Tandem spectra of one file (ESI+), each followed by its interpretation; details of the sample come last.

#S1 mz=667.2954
(110.070; 0.17) <C5H8N3+>
(129.102; 0.34) <C6H13N2O+>
(337.116; 1.00) <C19H17N2O4+>
(338.124; 0.68) <C16H20NO7+>
(339.131; 0.36) <C19H19N2O4+>
(369.143; 0.54) <C20H21N2O5+>
(370.149; 0.20)
(371.155; 0.27) <C15H23N4O7+>
(452.217; 0.32) <C25H30N3O5+>
(478.194; 0.40) <C26H28N3O6+>
(510.222; 0.72) <C27H32N3O7+>
(511.225; 0.25)
(635.272; 0.27) <C33H39N4O9+ (loss of CH4O)>
(636.272; 0.19)
-> Ion C34H43N4O10+, likely [M+H]+ of C34H42N4O10; structure open. Estimated probability 0.91. RT 252 s.
Chance of each structure for C34H42N4O10 [M+H]+: COC(=O)C1C(=O)c2c([nH]c(CC3NC(=O)C(C)=C3CCO)c2C)C1c1[nH]c(CC2NC(=O)C(C(O)CO)=C2C)c(C)c1CCC(=O)O (in silico) 0.16; none of these 0.84

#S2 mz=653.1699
(110.067; 0.05)
(129.102; 0.05)
(136.076; 0.05)
(175.038; 0.03)
(177.054; 0.03)
(207.065; 0.12) <C11H11O4+>
(287.057; 0.04)
(316.059; 0.03)
(331.080; 1.00) <C17H15O7+>
(332.084; 0.21)
(333.087; 0.04)
-> Composition C29H33O17+; not identified further. Estimated probability 0.96. RT 263 s.

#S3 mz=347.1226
(185.081; 0.54) <C9H13O4+>
(193.075; 0.73) <C13H9N2+>
(211.087; 1.00) <C13H11N2O+>
(221.071; 0.71) <C14H9N2O+>
(222.078; 0.39) <C14H10N2O+•>
(247.087; 0.49) <C16H11N2O+>
(265.097; 0.36) <C16H13N2O2+ (loss of CH6O4)>
(283.106; 0.64) <C16H15N2O3+ (loss of CH2O2 + H2O)>
(293.090; 0.65) <C17H13N2O3+ (loss of 3 H2O)>
(301.115; 0.52) <C16H17N2O4+ (loss of CH2O2)>
(311.101; 0.74) <C17H15N2O4+ (loss of 2 H2O)>
(312.105; 0.32)
(329.111; 0.71) <C17H17N2O5+ (loss of H2O)>
(347.126; 0.33) <C17H19N2O6+ precursor>
-> Ion C17H19N2O6+, likely [M+H]+ of C17H18N2O6; structure open. Estimated probability 0.93. RT 143 s.

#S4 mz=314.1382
(91.054; 0.09) <C7H7+>
(103.051; 0.08)
(117.034; 0.17) <C8H5O+>
(117.071; 0.07)
(121.064; 0.44) <C8H9O+>
(145.028; 0.64) <C9H5O2+>
(146.028; 0.08)
(149.059; 0.08) <C9H9O2+>
(163.041; 0.08)
(177.053; 1.00) <C10H9O3+>
(178.056; 0.13)
(254.053; 0.08)
(295.110; 0.07)
(302.045; 0.06)
-> C18H19NO4, [M+H]+: feruloyltyramine or an isomer (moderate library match). COc1cc(C=CC(=O)NCCc2ccc(O)cc2)ccc1O. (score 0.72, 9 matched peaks). RT 294 s.

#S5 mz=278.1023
(103.052; 0.26)
(118.063; 0.24)
(120.080; 0.33) <C8H10N+>
(132.044; 1.00) <C8H6NO+>
(132.080; 0.23) <C9H10N+>
(146.059; 0.58) <C9H8NO+>
(147.063; 0.25)
(147.091; 0.45)
(186.091; 0.29) <C12H12NO+ (loss of C2H4O4)>
(190.085; 0.36) <C11H12NO2+ (loss of C3H4O3)>
(218.083; 0.69)
(219.081; 0.21)
(231.113; 0.28)
(234.113; 0.23)
-> Composition C14H16NO5+; not identified further. Estimated probability 0.98. RT 80 s.

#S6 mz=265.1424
(97.028; 0.14) <C5H5O2+>
(105.070; 0.13) <C8H9+>
(117.069; 0.12) <C9H9+>
(119.085; 0.12) <C9H11+>
(123.079; 0.20) <C8H11O+>
(131.050; 0.12)
(133.063; 0.15) <C9H9O+>
(145.064; 0.14) <C10H9O+>
(149.059; 0.13) <C9H9O2+>
(151.075; 0.15) <C9H11O2+>
(163.075; 0.12) <C10H11O2+>
(167.106; 1.00) <C10H15O2+ (loss of C5H6O2)>
(201.128; 0.16) <C14H17O+ (loss of CH2O2 + H2O)>
(219.137; 0.29) <C14H19O2+ (loss of CH2O2)>
-> Composition C15H21O4+; not identified further. Estimated probability 1.00. RT 265 s.

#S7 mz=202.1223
(130.065; 0.04)
(131.073; 0.06)
(145.088; 0.14) <C10H11N+•>
(146.095; 0.07) <C10H12N+ (loss of C3H4O)>
(159.067; 0.08)
(173.083; 0.06)
(174.091; 1.00) <C11H12NO+ (loss of C2H4)>
(175.094; 0.10)
(202.122; 0.14) <C13H16NO+ precursor>
-> Ion C13H16NO+, likely [M+H]+ of C13H15NO; structure open. Class: Quinolines and derivatives. Estimated probability 0.92. RT 217 s.
Chance of each structure for C13H15NO [M+H]+: 6-ethoxy-2,4-dimethylquinoline, CCOc1ccc2nc(C)cc(C)c2c1 0.53; none of these 0.47

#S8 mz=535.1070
(177.054; 0.03)
(255.063; 0.03)
(270.051; 0.04)
(285.075; 1.00) <C16H13O5+>
(286.078; 0.27)
(287.055; 0.90) <C15H11O6+>
(288.058; 0.13)
-> Composition C24H23O14+; not identified further. Estimated probability 0.98. RT 246 s.

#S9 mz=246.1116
(91.054; 0.11) <C7H7+>
(114.067; 0.14)
(119.048; 0.32)
(130.064; 0.19) <C9H8N+>
(136.052; 0.28) <C8H8O2+•>
(141.064; 0.12)
(142.033; 0.11)
(144.080; 0.17) <C10H10N+>
(151.075; 1.00) <C9H11O2+ (loss of C5H5NO)>
(152.080; 0.16)
(175.081; 0.12)
(190.074; 0.11)
(197.092; 0.12)
(202.136; 0.10)
-> Composition C14H16NO3+; not identified further. Estimated probability 0.90. RT 60 s.

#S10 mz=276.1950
(148.075; 0.07) <C9H10NO+>
(162.091; 0.03)
(174.091; 0.08) <C11H12NO+>
(175.097; 0.03)
(176.105; 0.08) <C11H14NO+>
(178.121; 0.05) <C11H16NO+ (loss of C6H10O)>
(188.105; 0.07) <C12H14NO+ (loss of C5H12O)>
(189.112; 0.05)
(190.122; 0.09) <C12H16NO+ (loss of C5H10O)>
(202.122; 0.10) <C13H16NO+ (loss of C4H10O)>
(203.127; 0.04)
(218.153; 1.00) <C14H20NO+ (loss of C3H6O)>
(219.156; 0.17)
-> Ion C17H26NO2+, likely [M+H]+ of C17H25NO2; structure open. Estimated probability 0.92. RT 265 s.

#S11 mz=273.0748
(98.984; 0.08)
(119.050; 0.18)
(130.064; 0.08)
(143.089; 0.07)
(144.041; 0.07)
(145.031; 0.08)
(147.042; 0.29)
(153.017; 1.00) <C7H5O4+>
(154.021; 0.16)
(161.061; 0.08)
(162.048; 0.08)
(163.040; 0.14)
(219.145; 0.07)
(273.076; 0.13) <C15H13O5+ precursor>
-> Composition C15H13O5+; not identified further. Estimated probability 1.00. RT 227 s.
Chance of each structure for C15H12O5 [M+H]+: Naringenin chalcone, O=C(C=Cc1ccc(O)cc1)c1c(O)cc(O)cc1O 0.10; naringenin, O=C1CC(c2ccc(O)cc2)Oc2cc(O)cc(O)c21 0.04; none of these 0.86

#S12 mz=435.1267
(107.049; 0.63) <C7H7O+>
(177.056; 0.28)
(192.077; 0.42) <C11H12O3+•>
(211.098; 0.34)
(223.075; 0.49) <C15H11O2+>
(223.094; 0.48) <C12H15O4+>
(239.070; 0.84) <C15H11O3+>
(241.083; 0.54)
(255.068; 0.31)
(265.084; 0.40) <C17H13O3+>
(269.079; 1.00) <C16H13O4+>
(270.079; 0.37)
(293.080; 0.52) <C18H13O4+>
(297.074; 0.62) <C17H13O5+>
-> Ion C21H23O10+, likely [M+H]+ of C21H22O10; structure open. Estimated probability 0.91. RT 116 s.
Chance of each structure for C21H22O10 [M+H]+: O=C1c2ccc(O)c(C3OC(CO)C(O)C(O)C3O)c2OC1(O)Cc1ccc(O)cc1 0.23; none of these 0.77

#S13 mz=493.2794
(155.117; 0.22) <C8H15N2O+>
(169.132; 0.11) <C9H17N2O+>
(214.191; 0.17) <C11H24N3O+>
(229.201; 0.11) <C11H25N4O+>
(251.069; 0.29) <C16H11O3+>
(252.075; 0.09) <C14H10N3O2+>
(265.085; 0.36) <C17H13O3+>
(291.065; 0.10) <C18H11O4+>
(322.142; 0.10) <C20H20NO3+>
(348.122; 0.18) <C21H18NO4+>
(422.208; 0.12) <C24H28N3O4+ (loss of C4H9N)>
(466.268; 0.13) <C27H36N3O4+ (loss of HCN)>
(476.251; 0.09) <C28H34N3O4+ (loss of NH3)>
(493.280; 1.00) <C28H37N4O4+ precursor>
-> Ion C28H37N4O4+, likely [M+H]+ of C28H36N4O4; structure open. Estimated probability 0.94. RT 178 s.
Chance of each structure for C28H36N4O4 [M+H]+: O=C1CC2NCCCNCCCCN(CCCN1)C(=O)C=Cc1ccc(O)c(c1)Oc1ccc2cc1 0.18; O=C1C2c3cc(ccc3OC2c2ccc(O)cc2)C2CC(O)=NCCCN1CCCCNCCCN2 0.14; O=C1CC2NCCCNCCCCN(CCCN1)C(=O)C1c3c(cccc32)OC1c1ccc(O)cc1 0.05; none of these 0.63

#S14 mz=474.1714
(132.049; 0.14)
(146.059; 0.30) <C9H8NO+>
(188.070; 1.00) <C11H10NO2+>
(189.074; 0.10)
(205.099; 0.24)
(216.123; 0.11)
(251.092; 0.15)
(259.122; 0.11)
(284.114; 0.26) <C14H14N5O2+>
(302.126; 0.11)
(327.119; 0.96)
(328.122; 0.19)
(345.129; 0.65) <C15H17N6O4+>
(346.131; 0.19)
-> Ion C20H24N7O7+, likely [M+H]+ of C20H23N7O7; structure open. Class: Carboxylic acids and derivatives. Estimated probability 0.95. RT 58 s.
Chance of each structure for C20H23N7O7 [M+H]+: Folinic acid, Nc1nc(=O)c2c([nH]1)NCC(CNc1ccc(C(=O)NC(CCC(=O)O)C(=O)O)cc1)N2C=O 0.48; CN1C(=O)c2nc(N)nc(=O)n2CC1CNc1ccc(C(=O)NC(CCC(=O)O)C(=O)O)cc1 0.22; 10-Formyltetrahydrofolate, Nc1nc2c(c(=O)[nH]1)NC(CN(C=O)c1ccc(C(=O)NC(CCC(=O)O)C(=O)O)cc1)CN2 0.08; Nc1nc(O)c2c(n1)NC(CNc1ccc(C(=O)NC(CCC(=O)O)C(=O)O)cc1)CN2C=O 0.07; none of these 0.15

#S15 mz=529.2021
(144.078; 0.18)
(156.078; 0.18)
(188.069; 0.64) <C11H10NO2+>
(229.096; 1.00) <C13H13N2O2+>
(258.111; 0.24) <C15H16NO3+>
(276.122; 0.31) <C15H18NO4+>
(296.092; 0.19)
(314.101; 0.17)
(332.114; 0.41) <C17H18NO6+>
(349.139; 0.73) <C17H21N2O6+>
(350.142; 0.27)
(365.103; 0.30) <C21H17O6+>
(511.188; 0.29) <C23H31N2O11+ (loss of H2O)>
(527.155; 0.22)
-> Ion C23H33N2O12+, likely [M+H]+ of C23H32N2O12; structure open. Estimated probability 0.97. RT 46 s.

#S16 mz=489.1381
(270.052; 0.04)
(285.076; 1.00) <C16H13O5+>
(286.079; 0.18)
(287.055; 0.18) <C15H11O6+>
-> Ion C24H25O11+, likely [M+H]+ of C24H24O11; structure open. Estimated probability 0.94. RT 270 s.
Chance of each structure for C24H24O11 [M+H]+: Acetylglycitin, COc1cc2c(=O)c(-c3ccc(O)cc3)coc2cc1OC1OC(COC(C)=O)C(O)C(O)C1O 0.09; COc1ccc(-c2cc(=O)c3c(O)cc(OC4OC(COC(C)=O)C(O)C(O)C4O)cc3o2)cc1 0.05; none of these 0.86

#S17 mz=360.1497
(97.028; 0.30) <C5H5O2+>
(109.029; 0.20) <C6H5O2+>
(115.038; 0.18) <C5H7O3+>
(118.084; 0.14)
(127.039; 1.00) <C6H7O3+>
(133.046; 0.08)
(145.049; 0.90) <C6H9O4+>
(146.053; 0.08)
(151.036; 0.19)
(163.060; 0.36) <C6H11O5+>
(191.038; 0.10)
(198.114; 0.09)
(200.040; 0.08) <C4H10NO8+>
(219.015; 0.10)
-> Composition C12H26NO11+; not identified further. Estimated probability 1.00. RT 44 s.

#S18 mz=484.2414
(145.028; 0.27)
(163.039; 0.23) <C9H7O3+>
(177.054; 1.00) <C10H9O3+>
(178.057; 0.10)
(219.111; 0.07)
(220.096; 0.47) <C12H14NO3+>
(221.100; 0.10)
(237.124; 0.09)
(290.186; 0.08)
(291.168; 0.15) <C16H23N2O3+>
(308.195; 0.35) <C16H26N3O3+>
(309.199; 0.08)
(322.211; 0.17) <C17H28N3O3+>
(484.243; 0.18) <C26H34N3O6+ precursor>
-> Tentative: Caffeoyl,feruloyl-spermidine (C26H33N3O6, [M+H]+), C(=CC(=O)NCCCCNCCCNC(=O)C=Cc1ccc(O)c(O)c1)c1ccc(O)c(OC)c1, or a close isomer. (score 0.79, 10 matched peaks). RT 219 s.

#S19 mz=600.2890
(110.071; 0.11) <C5H8N3+>
(119.049; 0.10) <C8H7O+>
(129.103; 0.15) <C6H13N2O+>
(147.043; 1.00) <C9H7O2+>
(204.101; 0.56) <C12H14NO2+>
(229.152; 0.14)
(274.190; 0.15) <C16H24N3O+>
(292.200; 0.19) <C16H26N3O2+>
(366.159; 0.12)
(437.228; 0.10)
(438.237; 0.17) <C25H32N3O4+>
(454.254; 0.33)
(455.255; 0.19)
(600.291; 0.62) <C31H42N3O9+ precursor>
-> Ion C31H42N3O9+, likely [M+H]+ of C31H41N3O9; structure open. Estimated probability 0.94. RT 194 s.

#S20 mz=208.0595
(116.048; 0.30) <C8H6N+ (loss of C2H4O4)>
(119.056; 0.04)
(134.059; 0.25) <C8H8NO+ (loss of C2H2O3)>
(135.073; 0.04)
(144.043; 0.45) <C9H6NO+ (loss of CH2O2 + H2O)>
(145.045; 0.05)
(148.039; 0.05) <C8H6NO2+ (loss of C2H4O2)>
(162.054; 1.00) <C9H8NO2+ (loss of CH2O2)>
(162.123; 0.03)
(163.056; 0.11)
(169.077; 0.03)
-> Ion C10H10NO4+, likely [M+H]+ of C10H9NO4; structure open. Estimated probability 0.96. RT 111 s.
Chance of each structure for C10H9NO4 [M+H]+: 2-(7-hydroxy-2-oxo-1,3-dihydroindol-3-yl)acetic acid, O=C(O)CC1C(=O)Nc2c(O)cccc21 0.14; 2-(6-hydroxy-2-oxo-1,3-dihydroindol-3-yl)acetic acid, O=C(O)CC1C(=O)Nc2cc(O)ccc21 0.05; 2-(5-hydroxy-2-oxo-1,3-dihydroindol-3-yl)acetic acid, O=C(O)CC1C(=O)Nc2ccc(O)cc21 (in silico) 0.03; none of these 0.78

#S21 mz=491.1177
(220.078; 0.06)
(285.075; 0.39) <C16H13O5+>
(286.078; 0.13)
(287.055; 1.00) <C15H11O6+>
(288.057; 0.16)
(289.063; 0.03)
(331.081; 0.06) <C17H15O7+>
-> Composition C23H23O12+; not identified further. Estimated probability 0.94. RT 268 s.

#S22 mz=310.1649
(119.048; 0.07) <C8H7O+>
(147.044; 0.11) <C9H7O2+ coumaroyl acylium>
(175.039; 0.29)
(176.042; 0.03)
(207.065; 0.26) <C11H11O4+>
(236.068; 0.03)
(251.092; 1.00) <C13H15O5+ (loss of C3H9N)>
(252.094; 0.15)
-> Sinapine, C16H24NO5, [M]+, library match (level 2). SMILES COc1cc(C=CC(=O)OCC[N+](C)(C)C)cc(OC)c1O. RT 162 s.

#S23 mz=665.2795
(140.069; 0.24) <C7H10NO2+>
(174.055; 0.21) <C10H8NO2+>
(204.065; 0.41) <C11H10NO3+>
(206.080; 0.17) <C11H12NO3+>
(285.122; 0.20) <C16H17N2O3+>
(303.134; 0.46) <C16H19N2O4+>
(313.117; 0.52) <C17H17N2O4+>
(345.144; 0.25) <C18H21N2O5+>
(416.156; 0.19)
(474.164; 0.82) <C26H24N3O6+>
(475.171; 0.78)
(476.175; 0.26)
(615.242; 1.00) <C33H35N4O8+ (loss of CH6O2)>
(616.249; 0.35) <C33H36N4O8+•>
-> Ion C34H41N4O10+, likely [M+H]+ of C34H40N4O10; structure open. Class: Tetrapyrroles and derivatives. Estimated probability 0.92. RT 278 s.

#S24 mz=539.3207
(112.112; 0.19) <C7H14N+>
(129.138; 0.20) <C7H17N2+>
(147.044; 0.45) <C9H7O2+>
(155.118; 0.16) <C8H15N2O+>
(191.069; 0.54) <C11H11O3+>
(204.101; 0.24) <C12H14NO2+>
(247.143; 0.24) <C14H19N2O2+>
(248.128; 0.32) <C14H18NO3+>
(275.175; 0.13) <C16H23N2O2+>
(319.200; 0.37) <C18H27N2O3+>
(320.201; 0.18) <C22H26NO+>
(375.240; 0.39)
(393.286; 0.21)
(539.319; 1.00) <C30H43N4O5+ precursor>
-> Ion C30H43N4O5+, likely [M+H]+ of C30H42N4O5; structure open. Estimated probability 0.96. RT 203 s.
Chance of each structure for C30H42N4O5 [M+H]+: COc1ccc(C=CC(=O)N2CCCCNCCCNC(c3ccc(O)cc3)CC(=O)NCCC2)cc1OC (in silico) 0.13; none of these 0.87

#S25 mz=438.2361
(119.049; 0.11) <C8H7O+>
(147.043; 1.00) <C9H7O2+>
(148.047; 0.10)
(184.072; 0.13)
(203.119; 0.10)
(204.101; 1.00) <C12H14NO2+>
(205.105; 0.15)
(221.127; 0.12) <C12H17N2O2+>
(274.190; 0.12) <C16H24N3O+>
(275.173; 0.40)
(292.201; 0.69) <C16H26N3O2+>
(293.201; 0.12) <C20H25N2+>
(323.089; 0.07)
(438.235; 0.23) <C25H32N3O4+ precursor>
-> C25H31N3O4, [M+H]+: Dicoumaroyl Spermidine or an isomer (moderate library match). O=C(C=Cc1ccc(O)cc1)NCCCCNCCCNC(=O)C=Cc1ccc(O)cc1. RT 232 s.

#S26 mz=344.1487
(117.032; 0.16) <C8H5O+>
(133.060; 0.08)
(145.028; 0.74) <C9H5O2+>
(147.047; 0.10)
(149.061; 0.09)
(151.075; 0.26) <C9H11O2+>
(177.054; 1.00) <C10H9O3+>
(178.057; 0.11)
(233.066; 0.07)
(235.073; 0.07) <C16H11O2+>
(237.090; 0.07) <C16H13O2+>
(265.086; 0.07) <C17H13O3+ (loss of C2H9NO2)>
(284.064; 0.10)
(301.082; 0.07)
-> Composition C19H22NO5+; not identified further. Estimated probability 1.00. RT 301 s.

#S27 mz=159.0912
(103.052; 0.11)
(105.067; 0.16)
(115.053; 0.60) <C9H7+ (loss of CH4N2)>
(116.050; 0.18) <C8H6N+ (loss of C2H5N)>
(117.056; 0.96) <C8H7N+•>
(118.062; 0.10)
(130.065; 1.00) <C9H8N+ (loss of CH3N)>
(132.080; 0.96) <C9H10N+ (loss of HCN)>
(133.084; 0.18)
(140.051; 0.19)
(142.064; 0.44) <C10H8N+ (loss of NH3)>
(143.070; 0.24)
(157.072; 0.10)
(159.090; 0.26) <C10H11N2+ precursor>
-> Ion C10H11N2+, likely [M+H]+ of C10H10N2; structure open. Class: Indoles and derivatives. Estimated probability 0.93. RT 53 s.
Chance of each structure for C10H10N2 [M+H]+: 1,2,3,4-tetrahydropyrrolo[2,3-b]indole, c1ccc2c3c([nH]c2c1)NCC3 0.39; 3-(aziridin-2-yl)-1H-indole, c1ccc2c(C3CN3)c[nH]c2c1 0.10; 2-(1H-indol-3-yl)ethanimine, N=CCc1c[nH]c2ccccc12 0.06; none of these 0.45

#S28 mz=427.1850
(117.032; 0.11) <C8H5O+>
(135.043; 0.04) <C8H7O2+>
(145.028; 0.50) <C9H5O2+>
(149.057; 0.06)
(163.038; 0.36) <C9H7O3+>
(177.054; 0.98) <C10H9O3+>
(178.057; 0.17)
(199.085; 0.07) <C12H11N2O+>
(213.093; 0.06)
(248.127; 0.05) <C14H18NO3+>
(251.138; 0.09) <C13H19N2O3+>
(265.155; 0.15) <C14H21N2O3+>
(266.157; 0.05)
(269.080; 1.00) <C16H13O4+>
-> Ion C23H27N2O6+, likely [M+H]+ of C23H26N2O6; structure open. Estimated probability 0.93. RT 277 s.
Chance of each structure for C23H26N2O6 [M+H]+: COc1cc(C=CC(=O)NCCCCNC(=O)C=Cc2ccc(O)c(O)c2)ccc1O (in silico) 0.20; none of these 0.80

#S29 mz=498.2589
(145.028; 0.33) <C9H5O2+>
(149.056; 0.05)
(177.054; 1.00) <C10H9O3+>
(178.058; 0.20)
(233.127; 0.07)
(234.112; 0.59) <C13H16NO3+>
(235.114; 0.07)
(251.137; 0.05)
(304.200; 0.08)
(305.184; 0.16) <C17H25N2O3+>
(306.188; 0.04)
(322.211; 0.40) <C17H28N3O3+>
(323.217; 0.10)
(498.258; 0.16) <C27H36N3O6+ precursor>
-> [M+H]+ of C27H35N3O6. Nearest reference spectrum Di-feruloyl-spermidine, COc1cc(C=CC(=O)NCCCCNCCCNC(=O)C=Cc2ccc(O)c(OC)c2)ccc1O; the fit is partial, so an isomer is as likely. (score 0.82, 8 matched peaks). RT 241 s.

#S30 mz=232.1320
(135.104; 0.10)
(146.096; 0.07) <C10H12N+ (loss of C4H6O2)>
(158.095; 0.08)
(160.077; 0.06)
(161.081; 0.14)
(162.090; 0.10) <C10H12NO+ (loss of C4H6O)>
(174.090; 0.09) <C11H12NO+ (loss of C3H6O)>
(175.099; 0.16) <C11H13NO+•>
(176.105; 0.10)
(189.079; 0.41) <C11H11NO2+•>
(190.081; 0.07)
(204.101; 1.00) <C12H14NO2+ (loss of C2H4)>
(205.106; 0.11)
(232.132; 0.21) <C14H18NO2+ precursor>
-> Composition C14H18NO2+; not identified further. Estimated probability 0.99. RT 354 s.
Chance of each structure for C14H17NO2 [M+H]+: 6-ethoxy-2,2,4-trimethylquinolin-8-one, CCOC1=CC(=O)C2=NC(C)(C)C=C(C)C2=C1 0.17; none of these 0.83

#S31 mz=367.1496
(118.065; 0.17) <C8H8N+>
(130.064; 0.24) <C9H8N+>
(132.080; 0.14) <C9H10N+>
(144.079; 0.40)
(146.059; 0.62) <C9H8NO+>
(156.081; 0.28) <C11H10N+>
(170.060; 0.13) <C11H8NO+>
(183.090; 0.13) <C12H11N2+>
(188.070; 1.00) <C11H10NO2+>
(202.083; 0.13)
(229.096; 0.40) <C13H13N2O2+>
(258.112; 0.13) <C15H16NO3+>
(303.131; 0.15) <C16H19N2O4+ (loss of CH2O2 + H2O)>
(332.112; 0.25) <C17H18NO6+ (loss of H2O + NH3)>
-> [M+H]+ of C17H22N2O7. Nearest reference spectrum 1-beta-D-Glucopyranosyl-L-tryptophan, C(O)C1OC(n2cc(CC(N)C(=O)O)c3ccccc32)C(O)C(O)C1O; the fit is partial, so an isomer is as likely. RT 53 s.

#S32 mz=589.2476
(120.080; 0.53) <C8H10N+>
(121.083; 0.06)
(130.049; 0.06) <C5H8NO3+>
(149.058; 0.07) <C9H9O2+>
(166.086; 1.00) <C9H12NO2+>
(167.090; 0.10)
(186.090; 0.06) <C12H12NO+>
(232.097; 0.13) <C13H14NO3+>
(278.104; 0.13) <C17H14N2O2+•>
(279.105; 0.04)
(295.129; 0.95) <C14H19N2O5+>
(296.132; 0.18)
-> Composition C28H37N4O10+; not identified further. Estimated probability 1.00. RT 87 s.

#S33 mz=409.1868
(144.080; 0.05) <C10H10N+>
(146.060; 0.21) <C9H8NO+>
(159.091; 0.05) <C10H11N2+>
(188.071; 1.00) <C11H10NO2+>
(189.073; 0.11)
(205.097; 0.15) <C11H13N2O2+>
-> Composition C22H25N4O4+; not identified further. Estimated probability 0.99. RT 53 s.
Chance of each structure for C11H12N2O2 [2M+H]+: Tryptophan, NC(Cc1c[nH]c2ccccc12)C(=O)O 0.30; none of these 0.70

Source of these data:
Species named by the depositors: Mus musculus
Acquired on: maXis
Preparation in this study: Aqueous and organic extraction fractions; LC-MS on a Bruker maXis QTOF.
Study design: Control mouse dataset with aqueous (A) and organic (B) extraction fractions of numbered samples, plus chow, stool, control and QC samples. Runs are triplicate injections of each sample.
Extract: aqueous
Material: chow diet
Data set: Mouse dataset
Accession: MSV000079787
